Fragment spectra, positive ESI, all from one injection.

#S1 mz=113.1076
54.0346(160) "C3H4N+ (C3H9N lost)"; 56.0501(26); 58.0658(30); 60.0451(59); 68.0500(28);
69.0341(22); 70.0293(18); 70.0657(121) "C4H8N+ (C2H5N lost)"; 71.0609(17); 72.0450(19);
72.0813(25); 83.0608(999) "C4H7N2+ (C2H6 lost)"; 85.0765(13); 86.0604(55); 95.0607(58);
96.0085(14); 96.0811(107) "C6H10N+ (NH3 lost)"; 113.1074(97) "C6H13N2+ precursor"
Call: C6H13N2+; most likely C6H12N2 as [M+H]+. No structure assigned. RT = 10.6 min

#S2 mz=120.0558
52.0189(53) "C3H2N+ (C3H4N2 lost)"; 66.0344(22) "C4H4N+ (C2H2N2 lost)"; 79.0296(173) "C4H3N2+ (C2H3N lost)"; 80.0374(82) "C4H4N2+•"; 93.0451(284) "C5H5N2+ (HCN lost)";
102.0916(21); 103.0547(14); 120.0557(999) "C6H6N3+ precursor"
Call: The ion is C6H6N3+. RT = 10.6 min

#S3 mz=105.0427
51.0239(25); 55.0185(360); 64.0189(999) "C4H2N+ (C2H3N lost)"; 71.0717(60); 71.0751(29);
78.0344(37); 96.0446(41); 105.0449(673) "C6H5N2+ precursor"
Call: The ion is C6H5N2+. RT = 10.6 min

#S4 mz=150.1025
56.0501(35) "C3H6N+ (C5H6N2 lost)"; 67.0296(291) "C3H3N2+ (C5H9N lost)"; 68.0329(146); 68.0500(186) "C4H6N+ (C4H6N2 lost)"; 80.0498(43) "C5H6N+ (C3H6N2 lost)";
81.0452(44) "C4H5N2+ (C4H7N lost)"; 82.0655(104) "C5H8N+ (C3H4N2 lost)"; 83.0606(41) "C4H7N2+ (C4H5N lost)"; 95.0607(40) "C5H7N2+ (C3H5N lost)"; 96.0685(36);
97.0762(37) "C5H9N2+ (C3H3N lost)"; 107.0605(49) "C6H7N2+ (C2H5N lost)"; 109.0764(347) "C6H9N2+ (C2H3N lost)"; 110.0841(317); 122.0711(43) "C6H8N3+ (C2H4 lost)";
123.0918(127) "C7H11N2+ (HCN lost)"; 133.0760(109) "C8H9N2+ (NH3 lost)"; 150.1023(999) "C8H12N3+ precursor"
Call: The ion is C8H12N3+. RT = 10.6 min

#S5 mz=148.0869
54.0346(6); 64.9278(7); 66.0344(135) "C4H4N+ (C4H6N2 lost)"; 80.0499(51) "C5H6N+ (C3H4N2 lost)"; 94.0656(7);
105.0445(8); 105.0701(33); 107.0606(414) "C6H7N2+ (C2H3N lost)"; 108.0561(8); 108.0684(39);
121.0761(78) "C7H9N2+ (HCN lost)"; 125.0712(12); 131.0604(27) "C8H7N2+ (NH3 lost)"; 148.0867(999) "C8H10N3+ precursor"
Call: The ion is C8H10N3+. RT = 10.6 min

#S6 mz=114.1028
55.0549(63) "C4H7+ (CH5N3 lost)"; 56.0502(74) "C3H6N+ (C2H6N2 lost)"; 58.0657(57) "C3H8N+ (C2H4N2 lost)"; 59.0610(40) "C2H7N2+ (C3H5N lost)"; 68.0501(52) "C4H6N+ (CH6N2 lost)";
69.0705(117); 70.0657(298) "C4H8N+ (CH4N2 lost)"; 71.0609(77) "C3H7N2+ (C2H5N lost)"; 72.0813(282) "C4H10N+ (CH2N2 lost)"; 79.0547(159);
80.0500(35); 83.0608(66) "C4H7N2+ (CH5N lost)"; 84.0576(52); 84.0640(228); 86.0603(41);
96.0811(127); 97.0763(480) "C5H9N2+ (NH3 lost)"; 114.1025(999) "C5H12N3+ precursor"
Call: The ion is C5H12N3+. RT = 10.7 min

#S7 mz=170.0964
56.0502(26) "C3H6N+ (C9H6 lost)"; 59.0610(34); 72.0813(17); 83.0608(49); 84.0450(7);
92.0498(169) "C6H6N+ (C6H6 lost)"; 93.0576(254) "C6H7N+•"; 97.0762(17); 98.0716(44); 99.0555(7);
99.0918(16); 124.0870(98); 125.0711(16); 128.9509(7); 133.0756(12);
143.0852(8); 153.0698(15) "C12H9+ (NH3 lost)"; 170.0962(999) "C12H12N+ precursor"
Call: The ion is C12H12N+. RT = 10.7 min

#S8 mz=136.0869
54.0346(62) "C3H4N+ (C4H6N2 lost)"; 56.0502(21) "C3H6N+ (C4H4N2 lost)"; 68.0500(156) "C4H6N+ (C3H4N2 lost)"; 81.0452(19) "C4H5N2+ (C3H5N lost)"; 82.0656(9);
83.0606(12); 91.0546(24); 93.0449(30) "C5H5N2+ (C2H5N lost)"; 94.0654(10); 95.0607(293) "C5H7N2+ (C2H3N lost)";
96.0685(329); 107.0603(21) "C6H7N2+ (CH3N lost)"; 108.0558(32) "C5H6N3+ (C2H4 lost)"; 109.0105(18); 109.0762(444) "C6H9N2+ (HCN lost)";
119.0599(42) "C7H7N2+ (NH3 lost)"; 121.0637(12); 136.0868(999) "C7H10N3+ precursor"
Call: The ion is C7H10N3+. RT = 10.7 min

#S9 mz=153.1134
56.0502(53) "C3H6N+ (C4H7N3 lost)"; 59.0610(79) "C2H7N2+ (C5H6N2 lost)"; 68.0500(146) "C4H6N+ (C3H7N3 lost)"; 69.0453(57) "C3H5N2+ (C4H8N2 lost)"; 70.0657(298) "C4H8N+ (C3H5N3 lost)";
71.0609(142) "C3H7N2+ (C4H6N2 lost)"; 83.0608(55) "C4H7N2+ (C3H6N2 lost)"; 85.0764(216) "C4H9N2+ (C3H4N2 lost)"; 95.0607(302) "C5H7N2+ (C2H6N2 lost)"; 109.0761(96) "C6H9N2+ (CH4N2 lost)";
110.0714(345) "C5H8N3+ (C2H5N lost)"; 111.0797(168); 111.0917(275) "C6H11N2+ (CH2N2 lost)"; 112.0181(55); 112.0870(999) "C5H10N3+ (C2H3N lost)";
126.1024(74) "C6H12N3+ (HCN lost)"; 136.0868(392) "C7H10N3+ (NH3 lost)"; 153.1131(913) "C7H13N4+ precursor"
Call: The ion is C7H13N4+. RT = 10.7 min

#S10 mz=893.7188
67.0547(156) "C5H7+"; 69.0705(67) "C5H9+"; 71.0861(45) "C5H11+"; 79.0548(63) "C6H7+"; 81.0703(169) "C6H9+";
83.0859(43) "C6H11+"; 85.1017(26) "C6H13+"; 91.0547(20) "C7H7+"; 93.0701(48) "C7H9+"; 95.0859(94) "C7H11+";
97.1017(18) "C7H13+"; 109.1011(81) "C8H13+"; 119.0855(13) "C9H11+"; 121.1014(20) "C9H13+"; 319.2238(170) "C18H32NaO3+";
380.1681(22); 637.4825(73) "C39H66NaO5+"; 893.7200(999) "C55H98NaO7+ precursor"
Call: Best ion formula, uncertain: C55H98NaO7+. RT = 10.7 min

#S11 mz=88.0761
53.0393(13); 58.0657(52) "C3H8N+ (CH2O lost)"; 60.0450(67) "C2H6NO+ (C2H4 lost)"; 60.0813(11); 70.0657(414) "C4H8N+ (H2O lost)";
71.0133(11); 71.0496(36) "C4H7O+ (NH3 lost)"; 71.0690(83); 88.0761(999) "C4H10NO+ precursor"
Call: The ion is C4H10NO+. RT = 10.7 min

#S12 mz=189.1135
66.0344(285) "C4H4N+ (C6H9N3 lost)"; 68.0500(33); 80.0498(45) "C5H6N+ (C5H7N3 lost)"; 106.9048(54); 107.0606(821) "C6H7N2+ (C4H6N2 lost)";
108.0683(51); 118.9493(51); 119.9569(38); 120.9649(92); 121.0756(38) "C7H9N2+ (C3H4N2 lost)";
147.0789(29); 147.9310(36); 148.0868(915) "C8H10N3+ (C2H3N lost)"; 149.0944(84); 162.1023(50) "C9H12N3+ (HCN lost)";
172.0866(151) "C10H10N3+ (NH3 lost)"; 189.1134(999) "C10H13N4+ precursor"
Call: The ion is C10H13N4+. RT = 10.7 min

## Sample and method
Acquired on: Q Exactive Plus
Method: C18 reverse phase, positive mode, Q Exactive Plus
Run type: pooled QC
Study: Universtiy of Oklahoma USA soils 2019
